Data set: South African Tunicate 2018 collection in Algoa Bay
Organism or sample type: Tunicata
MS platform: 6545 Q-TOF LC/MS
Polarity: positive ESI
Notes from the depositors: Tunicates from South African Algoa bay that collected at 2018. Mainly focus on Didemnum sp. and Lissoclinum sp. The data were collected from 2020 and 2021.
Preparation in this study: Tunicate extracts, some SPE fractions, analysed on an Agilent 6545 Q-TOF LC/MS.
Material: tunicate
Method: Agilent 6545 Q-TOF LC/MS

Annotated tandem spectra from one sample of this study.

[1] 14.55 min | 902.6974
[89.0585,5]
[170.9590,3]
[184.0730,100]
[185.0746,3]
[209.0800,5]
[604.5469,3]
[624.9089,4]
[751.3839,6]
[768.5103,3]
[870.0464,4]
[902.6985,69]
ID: Lipid PC O-46:7 (C54H96NO7P, [M+H]+); chains and positions are not fixed.
Peaks:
m/z 184.0730 C5H15NO4P+
m/z 209.0800 C11H13O4+
m/z 902.6985 C54H97NO7P+ precursor

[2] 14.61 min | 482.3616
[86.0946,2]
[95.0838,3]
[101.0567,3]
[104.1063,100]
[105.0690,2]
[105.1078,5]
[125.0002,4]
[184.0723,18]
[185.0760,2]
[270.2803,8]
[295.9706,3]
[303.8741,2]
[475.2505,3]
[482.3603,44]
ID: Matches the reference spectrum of LPC O-16:0: C24H52NO6P, ion [M+H]+. Could also be PC O-16:0. Compound class: ether lysophosphatidylcholine.
Peaks:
m/z 104.1063 C5H14NO+
m/z 125.0002 C2H6O4P+
m/z 184.0723 C5H15NO4P+
m/z 482.3603 C24H53NO6P+ precursor

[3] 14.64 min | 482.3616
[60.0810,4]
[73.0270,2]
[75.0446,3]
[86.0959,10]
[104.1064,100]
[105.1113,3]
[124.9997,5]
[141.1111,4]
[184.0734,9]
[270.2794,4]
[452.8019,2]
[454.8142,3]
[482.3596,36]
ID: LPC O-16:0, C24H52NO6P, [M+H]+ (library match). Branching and the place of the chain on the backbone are not determined. (ether lysophosphatidylcholine).
Peaks:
m/z 60.0810 C3H10N+
m/z 75.0446 C3H7O2+
m/z 86.0959 C5H12N+
m/z 104.1064 C5H14NO+
m/z 124.9997 C2H6O4P+
m/z 184.0734 C5H15NO4P+
m/z 482.3596 C24H53NO6P+ precursor

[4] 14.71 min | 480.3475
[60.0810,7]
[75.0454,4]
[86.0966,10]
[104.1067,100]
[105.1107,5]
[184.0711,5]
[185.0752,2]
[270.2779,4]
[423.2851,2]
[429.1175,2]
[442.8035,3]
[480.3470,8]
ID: Ion C24H51NO6P+, likely [M+H]+ of C24H50NO6P; structure open. Likely class: Glycerophospholipids.
Peaks:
m/z 60.0810 C3H10N+
m/z 86.0966 C5H12N+
m/z 104.1067 C5H14NO+
m/z 480.3470 C24H51NO6P+ precursor

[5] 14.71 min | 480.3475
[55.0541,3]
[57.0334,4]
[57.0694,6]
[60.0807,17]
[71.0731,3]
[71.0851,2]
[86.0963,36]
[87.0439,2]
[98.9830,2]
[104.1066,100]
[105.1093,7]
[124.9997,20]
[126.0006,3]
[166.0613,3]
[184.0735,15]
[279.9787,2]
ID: Ion formula C24H51NO6P+; adduct and structure open. Likely class: Glycerophospholipids.
Peaks:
m/z 57.0334 C3H5O+
m/z 57.0694 C4H9+
m/z 60.0807 C3H10N+
m/z 86.0963 C5H12N+
m/z 104.1066 C5H14NO+
m/z 124.9997 C2H6O4P+

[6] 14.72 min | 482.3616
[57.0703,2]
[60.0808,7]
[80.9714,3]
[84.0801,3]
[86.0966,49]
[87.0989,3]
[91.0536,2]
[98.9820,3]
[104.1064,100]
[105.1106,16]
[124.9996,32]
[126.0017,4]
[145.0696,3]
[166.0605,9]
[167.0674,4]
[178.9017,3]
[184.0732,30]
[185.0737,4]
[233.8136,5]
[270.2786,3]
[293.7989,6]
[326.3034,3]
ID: C24H52NO6P, [M+H]+: LPC O-16:0 or an isomer (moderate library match). Class: ether lysophosphatidylcholine.
Peaks:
m/z 57.0703 C4H9+
m/z 60.0808 C3H10N+
m/z 86.0966 C5H12N+
m/z 104.1064 C5H14NO+
m/z 124.9996 C2H6O4P+
m/z 184.0732 C5H15NO4P+

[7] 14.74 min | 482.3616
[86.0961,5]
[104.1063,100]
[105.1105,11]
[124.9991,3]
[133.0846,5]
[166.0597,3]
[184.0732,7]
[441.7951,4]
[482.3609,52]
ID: LPC O-16:0, C24H52NO6P, [M+H]+ (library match). Ambiguous: PC O-16:0 fits too. Compound class: ether lysophosphatidylcholine.
Peaks:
m/z 86.0961 C5H12N+
m/z 104.1063 C5H14NO+
m/z 124.9991 C2H6O4P+
m/z 184.0732 C5H15NO4P+
m/z 482.3609 C24H53NO6P+ precursor

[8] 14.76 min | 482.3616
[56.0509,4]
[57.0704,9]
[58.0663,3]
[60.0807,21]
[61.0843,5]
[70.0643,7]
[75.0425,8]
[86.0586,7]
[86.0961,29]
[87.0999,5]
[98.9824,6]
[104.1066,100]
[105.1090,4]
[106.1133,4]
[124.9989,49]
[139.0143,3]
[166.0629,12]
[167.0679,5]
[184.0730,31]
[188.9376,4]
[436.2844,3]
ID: Level 3: C24H52NO6P | [M+H]+ | LPC O-16:0 or isomer. Belongs to ether lysophosphatidylcholine.
Peaks:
m/z 57.0704 C4H9+
m/z 60.0807 C3H10N+
m/z 86.0961 C5H12N+
m/z 104.1066 C5H14NO+
m/z 124.9989 C2H6O4P+
m/z 184.0730 C5H15NO4P+
